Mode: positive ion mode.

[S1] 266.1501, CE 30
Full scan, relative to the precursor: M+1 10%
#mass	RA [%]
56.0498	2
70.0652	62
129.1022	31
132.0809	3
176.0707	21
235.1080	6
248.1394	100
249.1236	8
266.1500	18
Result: The ion is C13H20N3O3+. (p = 0.99). It comes off at 6.2 min.
Peaks: m/z 70.0652 C4H8N+ | m/z 129.1022 C6H13N2O+ | m/z 176.0707 C10H10NO2+ (loss of C3H10N2O) | m/z 235.1080 C12H15N2O3+ (loss of CH5N) | m/z 248.1394 C13H18N3O2+ (loss of H2O) | m/z 249.1236 C13H17N2O3+ (loss of NH3) | m/z 266.1500 C13H20N3O3+ (precursor)

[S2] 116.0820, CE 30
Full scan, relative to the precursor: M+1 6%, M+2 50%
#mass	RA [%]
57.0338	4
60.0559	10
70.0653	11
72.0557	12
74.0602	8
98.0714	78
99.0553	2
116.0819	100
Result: C4H10N3O+; most likely C4H9N3O as [M+H]+. No structure assigned. (p = 0.72). It comes off at 6.1 min.
Peaks: m/z 57.0338 C3H5O+ (loss of CH5N3) | m/z 74.0602 C3H8NO+ (loss of CH2N2) | m/z 98.0714 C4H8N3+ (loss of H2O) | m/z 116.0819 C4H10N3O+ (precursor)
Ranked candidates for C4H9N3O [M+H]+: 2-amino-1,4,5,6-tetrahydropyrimidin-6-ol, NC1=NCCC(O)N1 (0.34) | 2-(3-oxopropyl)guanidine, NC(N)=NCCC=O (0.04) | something else (0.62)

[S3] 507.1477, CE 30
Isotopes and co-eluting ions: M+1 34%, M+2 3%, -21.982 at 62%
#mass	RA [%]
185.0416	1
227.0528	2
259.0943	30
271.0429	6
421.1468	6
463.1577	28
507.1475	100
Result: C22H28NaO12+; most likely C22H28O12 as [M+Na]+. No structure assigned. (p = 0.99). It comes off at 6.1 min.
Peaks: m/z 227.0528 C8H12NaO6+ | m/z 259.0943 C13H16NaO4+ | m/z 271.0429 C9H12NaO8+ | m/z 421.1468 C19H26NaO9+ (loss of C3H2O3) | m/z 463.1577 C21H28NaO10+ (loss of CO2) | m/z 507.1475 C22H28NaO12+ (precursor)

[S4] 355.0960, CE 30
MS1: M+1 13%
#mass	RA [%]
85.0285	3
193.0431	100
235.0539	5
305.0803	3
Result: C15H19N2O6S+; most likely C15H18N2O6S as [M+H]+. No structure assigned. (p = 0.94). It comes off at 6.2 min.
Peaks: m/z 193.0431 C9H9N2OS+ | m/z 235.0539 C11H11N2O2S+

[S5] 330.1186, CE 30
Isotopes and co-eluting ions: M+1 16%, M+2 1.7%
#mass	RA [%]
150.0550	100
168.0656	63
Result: C14H20NO8+; most likely C14H19NO8 as [M+H]+. No structure assigned. (p = 0.96). It comes off at 6.3 min.
Peaks: m/z 150.0550 C8H8NO2+ | m/z 168.0656 C8H10NO3+

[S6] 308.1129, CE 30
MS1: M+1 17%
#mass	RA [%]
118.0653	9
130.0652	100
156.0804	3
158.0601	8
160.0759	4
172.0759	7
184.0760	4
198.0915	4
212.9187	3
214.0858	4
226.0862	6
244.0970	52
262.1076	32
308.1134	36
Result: The ion is C15H18NO6+. (p = 1.00). It comes off at 6.4 min.
Peaks: m/z 118.0653 C8H8N+ | m/z 130.0652 C9H8N+ | m/z 158.0601 C10H8NO+ | m/z 172.0759 C11H10NO+ | m/z 214.0858 C13H12NO2+ (loss of C2H6O4) | m/z 226.0862 C14H12NO2+ (loss of CH6O4) | m/z 244.0970 C14H14NO3+ (loss of CH2O2 + H2O) | m/z 262.1076 C14H16NO4+ (loss of CH2O2) | m/z 308.1134 C15H18NO6+ (precursor)

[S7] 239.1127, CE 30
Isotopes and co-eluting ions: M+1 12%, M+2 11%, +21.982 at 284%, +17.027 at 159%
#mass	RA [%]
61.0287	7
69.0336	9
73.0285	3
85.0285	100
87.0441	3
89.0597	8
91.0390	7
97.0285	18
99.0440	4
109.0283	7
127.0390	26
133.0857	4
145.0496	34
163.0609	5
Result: C9H19O7+; most likely C9H18O7 as [M+H]+. No structure assigned. Likely class: Organooxygen compounds. (p = 0.99). It comes off at 6.3 min.
Peaks: m/z 61.0287 C2H5O2+ | m/z 69.0336 C4H5O+ | m/z 85.0285 C4H5O2+ | m/z 89.0597 C4H9O2+ | m/z 91.0390 C3H7O3+ | m/z 97.0285 C5H5O2+ | m/z 109.0283 C6H5O2+ | m/z 127.0390 C6H7O3+ | m/z 145.0496 C6H9O4+ (loss of C3H10O3) | m/z 163.0609 C6H11O5+ (loss of C3H8O2)

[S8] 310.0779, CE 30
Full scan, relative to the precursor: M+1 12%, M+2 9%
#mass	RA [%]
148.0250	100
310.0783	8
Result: Best ion formula, uncertain: C11H20NO5S2+. (p = 0.51). It comes off at 6.0 min.
Peaks: m/z 148.0250 C5H10NS2+ | m/z 310.0783 C11H20NO5S2+ (precursor)
Ranked candidates for C11H19NO5S2 [M+H]+: CSC=CCC(=N)SC1OC(CO)C(O)C(O)C1O (in silico) (0.12) | something else (0.88)

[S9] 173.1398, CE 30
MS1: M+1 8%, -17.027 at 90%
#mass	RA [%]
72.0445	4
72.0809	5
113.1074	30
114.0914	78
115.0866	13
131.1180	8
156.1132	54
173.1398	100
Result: C7H16N4O, seen as [M+H]+. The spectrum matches Acetylagmatine, CC(=O)NCCCCN=C(N)N (MSI level 2). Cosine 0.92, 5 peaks. It comes off at 6.1 min.
Peaks: m/z 113.1074 C6H13N2+ (loss of CH4N2O) | m/z 114.0914 C6H12NO+ (loss of CH5N3) | m/z 115.0866 C5H11N2O+ (loss of C2H6N2) | m/z 131.1180 C6H15N2O+ (loss of CH2N2) | m/z 156.1132 C7H14N3O+ (loss of NH3) | m/z 173.1398 C7H17N4O+ (precursor)

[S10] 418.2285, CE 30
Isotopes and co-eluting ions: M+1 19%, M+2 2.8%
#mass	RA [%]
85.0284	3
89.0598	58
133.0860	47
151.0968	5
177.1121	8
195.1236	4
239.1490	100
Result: C16H36NO11+; most likely C16H32O11 as [M+NH4]+. No structure assigned. Likely class: Organooxygen compounds. (p = 1.00). It comes off at 6.2 min.
Peaks: m/z 89.0598 C4H9O2+ | m/z 133.0860 C6H13O3+ | m/z 151.0968 C6H15O4+ | m/z 177.1121 C8H17O4+ | m/z 239.1490 C10H23O6+
Ranked candidates for C16H32O11 [M+NH4]+: OCCOCCOCCOCCOCCOC1OC(CO)C(O)C(O)C1O (in silico) (0.20) | something else (0.80)

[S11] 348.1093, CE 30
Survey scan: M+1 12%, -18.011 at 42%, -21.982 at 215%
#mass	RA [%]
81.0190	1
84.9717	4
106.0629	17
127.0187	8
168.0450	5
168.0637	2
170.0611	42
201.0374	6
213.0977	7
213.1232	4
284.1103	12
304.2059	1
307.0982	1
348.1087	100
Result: C12H23NNaO7S+; most likely C12H23NO7S as [M+Na]+. No structure assigned. This ion alone may not settle the call. (p = 0.91). It comes off at 6.3 min.
Peaks: m/z 84.9717 CH2NaOS+ | m/z 106.0629 C5H9NNa+ | m/z 168.0450 C6H11NNaOS+ | m/z 201.0374 C6H10NaO6+ | m/z 213.0977 C7H17O7+ | m/z 284.1103 C11H19NNaO6+ (loss of CH4OS) | m/z 348.1087 C12H23NNaO7S+ (precursor)

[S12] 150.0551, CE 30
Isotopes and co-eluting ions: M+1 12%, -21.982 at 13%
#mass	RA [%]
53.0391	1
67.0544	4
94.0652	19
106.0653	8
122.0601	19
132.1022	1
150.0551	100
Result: The ion is C8H8NO2+. Likely class: Pyridines and derivatives. (p = 1.00). It comes off at 6.3 min.
Peaks: m/z 67.0544 C5H7+ (loss of C3HNO2) | m/z 94.0652 C6H8N+ (loss of C2O2) | m/z 106.0653 C7H8N+ (loss of CO2) | m/z 122.0601 C7H8NO+ (loss of CO) | m/z 150.0551 C8H8NO2+ (precursor)

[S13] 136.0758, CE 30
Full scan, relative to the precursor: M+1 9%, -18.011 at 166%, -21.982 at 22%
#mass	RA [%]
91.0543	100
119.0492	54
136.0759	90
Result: The ion is C8H10NO+. (p = 1.00). It comes off at 6.2 min.
Peaks: m/z 91.0543 C7H7+ (loss of CH3NO) | m/z 119.0492 C8H7O+ (loss of NH3) | m/z 136.0759 C8H10NO+ (precursor)

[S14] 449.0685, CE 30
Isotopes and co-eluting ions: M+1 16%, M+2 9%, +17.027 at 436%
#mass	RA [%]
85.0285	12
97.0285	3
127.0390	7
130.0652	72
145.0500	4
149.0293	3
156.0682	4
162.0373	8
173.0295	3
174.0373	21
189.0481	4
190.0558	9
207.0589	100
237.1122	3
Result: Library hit: Indolylmethyl glucosinolate; C16H20N2O9S2; [M+H]+; C(Cc1c[nH]c2ccccc12)(=NOS(=O)(=O)O)SC1OC(CO)C(O)C(O)C1O. Class: Organooxygen compounds. It comes off at 6.0 min.
Peaks: m/z 85.0285 C4H5O2+ | m/z 97.0285 C5H5O2+ | m/z 127.0390 C6H7O3+ | m/z 130.0652 C9H8N+ indolylmethyl (quinolinium) | m/z 145.0500 C6H9O4+ | m/z 162.0373 C9H8NS+ | m/z 173.0295 C3H9O8+ | m/z 174.0373 C10H8NS+ | m/z 189.0481 C10H9N2S+ | m/z 207.0589 C10H11N2OS+

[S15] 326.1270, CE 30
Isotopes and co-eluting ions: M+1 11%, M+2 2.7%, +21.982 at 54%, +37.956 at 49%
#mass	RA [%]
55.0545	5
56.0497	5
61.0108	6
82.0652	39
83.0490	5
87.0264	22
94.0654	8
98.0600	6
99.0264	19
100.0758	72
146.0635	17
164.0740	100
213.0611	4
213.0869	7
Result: C12H24NO7S+; most likely C12H23NO7S as [M+H]+. No structure assigned. Likely class: Organooxygen compounds. (p = 0.98). It comes off at 6.3 min.
Peaks: m/z 55.0545 C4H7+ | m/z 56.0497 C3H6N+ | m/z 61.0108 C2H5S+ | m/z 82.0652 C5H8N+ | m/z 83.0490 C5H7O+ | m/z 87.0264 C4H7S+ | m/z 94.0654 C6H8N+ | m/z 98.0600 C5H8NO+ | m/z 99.0264 C5H7S+ | m/z 100.0758 C5H10NO+ | m/z 146.0635 C6H12NOS+ | m/z 164.0740 C6H14NO2S+

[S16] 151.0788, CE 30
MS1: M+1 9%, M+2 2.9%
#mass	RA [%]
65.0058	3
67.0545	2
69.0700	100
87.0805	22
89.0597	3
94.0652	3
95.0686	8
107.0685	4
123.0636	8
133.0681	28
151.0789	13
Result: C6H15O2S+; most likely C6H14O2S as [M+H]+. No structure assigned. (p = 0.98). It comes off at 6.3 min.
Peaks: m/z 69.0700 C5H9+ (loss of CH6O2S) | m/z 87.0805 C5H11O+ (loss of CH4OS) | m/z 133.0681 C6H13OS+ (loss of H2O) | m/z 151.0789 C6H15O2S+ (precursor)
Ranked candidates for C6H14O2S [M+H]+: 5-methylsulfinylpentan-1-ol, CS(=O)CCCCCO (0.22) | CC(O)CC(C)S(C)=O (in silico) (0.03) | something else (0.75)

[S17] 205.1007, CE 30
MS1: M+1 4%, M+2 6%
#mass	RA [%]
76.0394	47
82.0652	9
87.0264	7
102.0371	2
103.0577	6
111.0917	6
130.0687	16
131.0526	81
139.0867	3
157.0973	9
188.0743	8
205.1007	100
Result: The ion is C8H17N2O2S+. Likely class: Carboxylic acids and derivatives. (p = 0.99). It comes off at 6.3 min.
Peaks: m/z 76.0394 C2H6NO2+ | m/z 82.0652 C5H8N+ | m/z 87.0264 C4H7S+ | m/z 103.0577 C5H11S+ | m/z 111.0917 C6H11N2+ (loss of C2H6O2S) | m/z 130.0687 C6H12NS+ (loss of C2H5NO2) | m/z 131.0526 C6H11OS+ (loss of C2H6N2O) | m/z 157.0973 C7H13N2O2+ (loss of CH4S) | m/z 188.0743 C8H14NO2S+ (loss of NH3) | m/z 205.1007 C8H17N2O2S+ (precursor)

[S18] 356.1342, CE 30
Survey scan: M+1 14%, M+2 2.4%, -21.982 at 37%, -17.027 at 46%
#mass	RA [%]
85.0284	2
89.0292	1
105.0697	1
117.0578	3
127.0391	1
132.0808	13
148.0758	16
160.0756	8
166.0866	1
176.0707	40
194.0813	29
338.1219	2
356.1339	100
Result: Best ion formula, uncertain: C16H22NO8+. (p = 0.77). It comes off at 6.1 min.
Peaks: m/z 85.0284 C4H5O2+ | m/z 132.0808 C9H10N+ | m/z 148.0758 C9H10NO+ | m/z 160.0756 C10H10NO+ | m/z 176.0707 C10H10NO2+ | m/z 194.0813 C10H12NO3+ | m/z 356.1339 C16H22NO8+ (precursor)

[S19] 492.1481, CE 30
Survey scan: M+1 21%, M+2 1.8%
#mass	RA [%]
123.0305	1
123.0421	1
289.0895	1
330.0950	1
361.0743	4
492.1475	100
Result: C21H27NNaO11+; most likely C21H27NO11 as [M+Na]+. No structure assigned. (p = 0.94). It comes off at 6.3 min.
Peaks: m/z 123.0421 C5H8NaO2+ | m/z 289.0895 C10H18NaO8+ | m/z 330.0950 C15H17NNaO6+ | m/z 361.0743 C12H18NaO11+ | m/z 492.1475 C21H27NNaO11+ (precursor)
Ranked candidates for C21H27NO11 [M+Na]+: O=C1OC(C(CO)OC2OC(CO)C(O)C(O)C2O)C(O)C1(O)Cc1c[nH]c2ccccc12 (0.48) | something else (0.52)

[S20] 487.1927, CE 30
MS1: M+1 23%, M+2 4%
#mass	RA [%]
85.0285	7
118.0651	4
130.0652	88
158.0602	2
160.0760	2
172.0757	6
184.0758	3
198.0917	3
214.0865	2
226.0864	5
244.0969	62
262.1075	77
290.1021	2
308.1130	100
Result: The ion is C21H31N2O11+. (p = 1.00). It comes off at 6.3 min.
Peaks: m/z 85.0285 C4H5O2+ | m/z 130.0652 C9H8N+ | m/z 172.0757 C11H10NO+ | m/z 226.0864 C14H12NO2+ | m/z 244.0969 C14H14NO3+ | m/z 262.1075 C14H16NO4+ | m/z 308.1130 C15H18NO6+

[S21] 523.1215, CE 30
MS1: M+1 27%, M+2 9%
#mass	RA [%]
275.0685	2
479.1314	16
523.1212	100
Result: C25H24NaO11+; most likely C25H24O11 as [M+Na]+. No structure assigned. (p = 0.98). It comes off at 6.1 min.
Peaks: m/z 275.0685 C16H12NaO3+ | m/z 479.1314 C24H24NaO9+ (loss of CO2) | m/z 523.1212 C25H24NaO11+ (precursor)
Ranked candidates for C25H24O11 [M+Na]+: Cc1ccc(-c2coc3cc(OC4OC(COC(=O)CC(=O)O)C(O)C(O)C4O)ccc3c2=O)cc1 (0.07) | Cc1c(OC2OC(COC(=O)CC(=O)O)C(O)C(O)C2O)ccc2c(-c3ccccc3)cc(=O)oc12 (in silico) (0.06) | something else (0.87)

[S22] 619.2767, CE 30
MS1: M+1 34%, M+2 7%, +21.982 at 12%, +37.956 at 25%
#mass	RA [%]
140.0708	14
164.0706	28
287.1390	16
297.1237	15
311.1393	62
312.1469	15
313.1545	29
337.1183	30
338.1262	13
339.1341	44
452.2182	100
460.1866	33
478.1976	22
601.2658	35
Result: C33H39N4O8+; most likely C33H38N4O8 as [M+H]+. No structure assigned. Likely class: Tetrapyrroles and derivatives. (p = 0.98). It comes off at 6.4 min.
Peaks: m/z 140.0708 C7H10NO2+ | m/z 164.0706 C9H10NO2+ | m/z 287.1390 C16H19N2O3+ | m/z 297.1237 C17H17N2O3+ | m/z 311.1393 C18H19N2O3+ | m/z 312.1469 C18H20N2O3+• | m/z 313.1545 C18H21N2O3+ | m/z 337.1183 C19H17N2O4+ | m/z 338.1262 C19H18N2O4+• | m/z 339.1341 C19H19N2O4+ | m/z 452.2182 C25H30N3O5+ | m/z 460.1866 C26H26N3O5+ | m/z 478.1976 C26H28N3O6+ | m/z 601.2658 C33H37N4O7+ (loss of H2O)
Ranked candidates for C33H38N4O8 [M+H]+: C=CC1=C(C)C(Cc2[nH]c(C3c4[nH]c(CC5NC(=O)C(C)=C5CCO)c(C)c4C(=O)C3C(=O)O)c(CCC(=O)O)c2C)NC1=O (in silico) (0.17) | something else (0.83)

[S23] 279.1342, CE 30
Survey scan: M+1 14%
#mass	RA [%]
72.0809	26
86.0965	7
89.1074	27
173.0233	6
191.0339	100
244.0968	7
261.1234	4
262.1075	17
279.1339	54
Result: C14H19N2O4+; most likely C14H18N2O4 as [M+H]+. No structure assigned. Likely class: Cinnamic acids and derivatives. (p = 0.99). It comes off at 6.1 min.
Peaks: m/z 72.0809 C4H10N+ | m/z 86.0965 C5H12N+ | m/z 89.1074 C4H13N2+ | m/z 191.0339 C10H7O4+ (loss of C4H12N2) | m/z 244.0968 C14H14NO3+ (loss of H2O + NH3) | m/z 261.1234 C14H17N2O3+ (loss of H2O) | m/z 262.1075 C14H16NO4+ (loss of NH3) | m/z 279.1339 C14H19N2O4+ (precursor)
Ranked candidates for C14H18N2O4 [M+H]+: NCCCCNC(=O)C=Cc1ccc(O)c(C(=O)O)c1 (in silico) (0.12) | something else (0.88)

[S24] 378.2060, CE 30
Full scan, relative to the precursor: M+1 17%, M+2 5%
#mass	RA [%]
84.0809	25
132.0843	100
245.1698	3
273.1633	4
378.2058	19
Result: C16H32N3O5S+; most likely C16H31N3O5S as [M+H]+. No structure assigned. (p = 0.93). It comes off at 6.4 min.
Peaks: m/z 84.0809 C5H10N+ | m/z 132.0843 C6H14NS+ | m/z 273.1633 C13H25N2O2S+ | m/z 378.2058 C16H32N3O5S+ (precursor)

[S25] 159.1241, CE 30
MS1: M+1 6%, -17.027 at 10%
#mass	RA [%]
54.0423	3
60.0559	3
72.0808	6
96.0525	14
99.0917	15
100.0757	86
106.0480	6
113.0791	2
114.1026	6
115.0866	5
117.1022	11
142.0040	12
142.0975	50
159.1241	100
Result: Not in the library, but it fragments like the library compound (CCCC(=O)NCCCCN=C(N)N) offset by -42.0470 = -C3H6. Formula C6H14N4O, [M+H]+. The link is tentative. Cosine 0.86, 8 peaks. It comes off at 6.2 min.
Peaks: m/z 72.0808 C4H10N+ (loss of C2H5N3O) | m/z 99.0917 C5H11N2+ (loss of CH4N2O) | m/z 100.0757 C5H10NO+ (loss of CH5N3) | m/z 114.1026 C5H12N3+ (loss of CH3NO) | m/z 115.0866 C5H11N2O+ (loss of CH4N2) | m/z 117.1022 C5H13N2O+ (loss of CH2N2) | m/z 142.0975 C6H12N3O+ (loss of NH3) | m/z 159.1241 C6H15N4O+ (precursor)

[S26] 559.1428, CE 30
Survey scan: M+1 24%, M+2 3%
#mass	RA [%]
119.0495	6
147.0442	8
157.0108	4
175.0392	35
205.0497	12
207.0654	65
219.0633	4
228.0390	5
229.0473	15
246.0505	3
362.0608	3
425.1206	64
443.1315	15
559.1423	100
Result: C25H28NaO13+; most likely C25H28O13 as [M+Na]+. No structure assigned. (p = 0.99). It comes off at 6.3 min.
Peaks: m/z 119.0495 C8H7O+ | m/z 147.0442 C9H7O2+ | m/z 157.0108 C4H6NaO5+ | m/z 175.0392 C10H7O3+ | m/z 205.0497 C11H9O4+ | m/z 207.0654 C11H11O4+ | m/z 219.0633 C10H12NaO4+ | m/z 229.0473 C11H10NaO4+ | m/z 425.1206 C21H22NaO8+ | m/z 443.1315 C21H24NaO9+ | m/z 559.1423 C25H28NaO13+ (precursor)

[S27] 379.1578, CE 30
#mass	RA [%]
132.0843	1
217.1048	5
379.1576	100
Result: The ion is C14H28NaO10+. (p = 0.98). It comes off at 6.4 min.
Peaks: m/z 217.1048 C8H18NaO5+ | m/z 379.1576 C14H28NaO10+ (precursor)

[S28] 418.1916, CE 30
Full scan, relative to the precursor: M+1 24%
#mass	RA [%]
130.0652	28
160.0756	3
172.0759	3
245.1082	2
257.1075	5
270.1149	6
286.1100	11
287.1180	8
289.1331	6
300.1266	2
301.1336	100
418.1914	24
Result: Formula only (level 4): C28H23N3O, [M+H]+. It comes off at 6.0 min.
Peaks: m/z 130.0652 C9H8N+ | m/z 257.1075 C18H13N2+ | m/z 286.1100 C19H14N2O+• | m/z 287.1180 C19H15N2O+ | m/z 289.1331 C19H17N2O+ | m/z 301.1336 C20H17N2O+ | m/z 418.1914 C28H24N3O+ (precursor)

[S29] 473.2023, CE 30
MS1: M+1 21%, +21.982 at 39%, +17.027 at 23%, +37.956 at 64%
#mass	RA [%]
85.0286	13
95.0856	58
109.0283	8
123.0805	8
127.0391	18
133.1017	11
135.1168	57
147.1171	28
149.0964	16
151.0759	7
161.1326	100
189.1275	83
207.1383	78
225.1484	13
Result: C22H33O11+; most likely C22H32O11 as [M+H]+. No structure assigned. (p = 0.78). It comes off at 6.3 min.
Peaks: m/z 85.0286 C4H5O2+ | m/z 95.0856 C7H11+ | m/z 109.0283 C6H5O2+ | m/z 123.0805 C8H11O+ | m/z 127.0391 C6H7O3+ | m/z 133.1017 C10H13+ | m/z 135.1168 C10H15+ | m/z 147.1171 C11H15+ | m/z 149.0964 C10H13O+ | m/z 151.0759 C9H11O2+ | m/z 161.1326 C12H17+ | m/z 189.1275 C13H17O+ | m/z 207.1383 C13H19O2+ | m/z 225.1484 C13H21O3+

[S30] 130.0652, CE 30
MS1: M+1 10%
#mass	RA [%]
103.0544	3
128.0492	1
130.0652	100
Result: The ion is C9H8N+. (p = 1.00). It comes off at 6.0 min.
Peaks: m/z 103.0544 C8H7+ (loss of HCN) | m/z 130.0652 C9H8N+ (precursor)

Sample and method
Sample origin: Arabidopsis thaliana
MS platform: Thermo Q Exactive HF hybrid Orbitrap
Method: HILIC amide, positive mode
Material: plant tissue
Title: Arabidopsis Nit1 knockout metabolomics
